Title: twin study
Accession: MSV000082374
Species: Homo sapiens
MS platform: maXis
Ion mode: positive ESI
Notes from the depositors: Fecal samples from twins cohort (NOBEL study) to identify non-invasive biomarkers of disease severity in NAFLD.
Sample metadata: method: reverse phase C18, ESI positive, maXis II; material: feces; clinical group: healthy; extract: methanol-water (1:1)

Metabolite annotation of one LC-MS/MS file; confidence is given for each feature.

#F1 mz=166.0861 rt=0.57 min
strong (>30%): 120.0801 [C8H10N+ loss of CH2O2]
medium (5-30%): 121.0833 166.0855 [precursor]
weak (<5%): 84.0448 84.9595 93.0612 103.0495 107.0502 110.0225 131.0468 137.0594 148.0685 149.0594 [C9H9O2+ loss of NH3]
Call: C9H11NO2, seen as [M+H]+. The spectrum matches Phenylalanine, NC(Cc1ccccc1)C(=O)O (MSI level 2). A positional isomer or stereoisomer could give the same spectrum.

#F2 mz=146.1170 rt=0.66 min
strong (>30%): 100.1125 [C6H14N+ loss of CH2O2] 146.1171 [precursor]
medium (5-30%): 83.0859 [C6H11+ loss of CH5NO2]
weak (<5%): 84.0906 85.0627 86.0994 100.0882 101.1186 102.0545 123.9602 131.9623 132.0998
Call: The ion is C7H16NO2+. Likely class: Carboxylic acids and derivatives.

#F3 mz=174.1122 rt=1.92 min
strong (>30%): 104.0702 [C4H10NO2+ loss of C4H6O] 128.1061 [C7H14NO+ loss of CH2O2] 174.1136 [precursor]
medium (5-30%): 98.9820 105.0743 106.0234 107.0456 110.0508 112.0783 118.0555 118.0820 131.0657 143.0174 144.9845 155.9792 156.0982 169.0218
Call: Ion C8H16NO3+, likely [M+H]+ of C8H15NO3; structure open.

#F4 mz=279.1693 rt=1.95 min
strong (>30%): 279.1693 [precursor]
medium (5-30%): 84.0803 [C5H10N+ loss of C10H13NO3] 105.0691 [C8H9+ loss of C7H14N2O3] 129.1029 130.0829 147.1126 [C6H15N2O2+ loss of C9H8O] 216.1452
weak (<5%): 85.0292 106.0714 130.0618 168.9464 213.1398 213.9173 217.1405 223.0916 225.1841 243.1493 [C15H19N2O+ loss of 2 H2O] 261.1565 262.1423 [C15H20NO3+ loss of NH3] 262.1637 264.1313 269.1018
Call: Ion C15H23N2O3+, likely [M+H]+ of C15H22N2O3; structure open. Likely class: Carboxylic acids and derivatives.
Chance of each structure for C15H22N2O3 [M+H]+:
Cc1ccc(CC(=O)NC(CCCCN)C(=O)O)cc1 (in silico): 11%
6-amino-2-(3-phenylpropanoylamino)hexanoic acid, NCCCCC(NC(=O)CCc1ccccc1)C(=O)O (in silico): 10%
other: 79%

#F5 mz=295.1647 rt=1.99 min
strong (>30%): 136.0743 [C8H10NO+ loss of C7H13NO3]
medium (5-30%): 86.0976 119.0534 137.0714 [C7H9N2O+ loss of C8H14O3] 156.0826 165.0533 [C9H9O3+ loss of C6H14N2O] 208.0477 210.9566 228.1056 246.0359 249.1542 252.0569 254.9682 260.1218 263.2398 275.0325 276.0898 277.2527 278.1350 279.1647 293.1241 293.1680
Call: Ion C15H23N2O4+, likely [M+H]+ of C15H22N2O4; structure open. Likely class: Carboxylic acids and derivatives.
Chance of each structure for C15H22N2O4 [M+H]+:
H-Tyr-Leu-OH, CC(C)CC(NC(=O)C(N)Cc1ccc(O)cc1)C(=O)O: 8%
H-Tyr-Ile-OH, CCC(C)C(NC(=O)C(N)Cc1ccc(O)cc1)C(=O)O: 4%
other: 88%

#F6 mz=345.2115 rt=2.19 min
strong (>30%): 186.1221 [C8H16N3O2+ loss of C7H13NO3] 200.1388 [C9H18N3O2+ loss of C6H11NO3] 214.1198 228.1348
medium (5-30%): 86.0965 [C5H12N+] 118.0851 [C5H12NO2+] 141.1005 183.1093 [C4H15N4O4+ loss of C11H14O] 187.1238 201.1203 231.1694 [C11H23N2O3+ loss of C4H6N2O2] 241.1419 [C13H21O4+ loss of C2H8N4O] 269.1538 300.0913 311.1633 328.1863 [C15H26N3O5+ loss of NH3] 329.1175 329.1837 332.6877 343.1834
weak (<5%): 132.0997 169.0984
Call: Ion C15H29N4O5+, likely [M+H]+ of C15H28N4O5; structure open.

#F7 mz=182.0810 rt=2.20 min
strong (>30%): 164.0697 [C9H10NO2+ loss of H2O]
medium (5-30%): 88.9502 106.0348 108.0456 108.0803 [C7H10N+ loss of C2H2O3] 116.9868 121.0595 123.0811 [C8H11O+ loss of CHNO2] 130.9633 131.9736 136.0726 139.0742 [C8H11O2+ loss of HNCO] 158.0115 158.9932 163.0895 177.0341 182.0811 [precursor]
weak (<5%): 151.0756 152.0406 165.0779 165.2015 166.0555
Call: Ion C9H12NO3+, likely [M+H]+ of C9H11NO3; structure open.
Chance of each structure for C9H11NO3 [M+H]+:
CCNc1c(O)cccc1C(=O)O: 10%
other: 90%

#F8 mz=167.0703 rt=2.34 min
strong (>30%): 107.0478 [C7H7O+ loss of C2H4O2]
medium (5-30%): 84.9614 92.0356 102.9692 107.0225 108.0512 108.9437 109.0626 118.0284 121.0653 [C8H9O+ loss of CH2O2] 121.0996 164.9731
Call: Ion C9H11O3+, likely [M+H]+ of C9H10O3; structure open.
Chance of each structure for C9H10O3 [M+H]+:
3-(2-hydroxyphenyl)propanoate, O=C(O)CCc1ccccc1O: 34%
3-(4-hydroxyphenyl)propionic acid, O=C(O)CCc1ccc(O)cc1: 15%
3-(3-Hydroxyphenyl)propionic acid, O=C(O)CCc1cccc(O)c1: 3%
other: 48%
